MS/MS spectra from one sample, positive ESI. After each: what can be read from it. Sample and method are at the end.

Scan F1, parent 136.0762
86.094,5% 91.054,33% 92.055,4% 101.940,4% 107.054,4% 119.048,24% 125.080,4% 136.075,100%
Ion formula C8H10NO+; adduct and structure open. May be an in-source fragment. Estimated probability 1.00. It comes off at 31 s.
Annotated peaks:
m/z 91.054 C7H7+ (CH3NO lost)
m/z 119.048 C8H7O+ (NH3 lost)
m/z 136.075 C8H10NO+ precursor

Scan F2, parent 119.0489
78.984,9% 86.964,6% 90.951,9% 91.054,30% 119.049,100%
Ion formula C8H7O+; adduct and structure open. May be an in-source fragment. Estimated probability 0.92. It comes off at 37 s.
Annotated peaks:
m/z 91.054 C7H7+ (CO lost)
m/z 119.049 C8H7O+ precursor

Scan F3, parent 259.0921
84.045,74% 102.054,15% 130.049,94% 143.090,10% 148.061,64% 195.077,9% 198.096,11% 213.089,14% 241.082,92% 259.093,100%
Ion formula C10H15N2O6+; adduct and structure open. Class: Carboxylic acids and derivatives. Estimated probability 1.00. It comes off at 40 s.
Annotated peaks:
m/z 84.045 C4H6NO+
m/z 102.054 C4H8NO2+
m/z 130.049 C5H8NO3+
m/z 148.061 C5H10NO4+
m/z 195.077 C9H11N2O3+ (CH2O2 + H2O lost)
m/z 241.082 C10H13N2O5+ (H2O lost)
m/z 259.093 C10H15N2O6+ precursor

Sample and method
Sample origin: Homo sapiens
Mass spectrometer: maXis impact HD
Study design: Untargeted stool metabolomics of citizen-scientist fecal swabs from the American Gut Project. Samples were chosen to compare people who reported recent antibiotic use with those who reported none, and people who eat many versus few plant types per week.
Material: stool (fecal swab)
Extract: 90% ethanol-water
Method: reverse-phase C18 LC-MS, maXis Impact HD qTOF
Dataset: American Gut Phase 1 - Metabolomics
Tags: human, stool, fecal, metabolome
Repository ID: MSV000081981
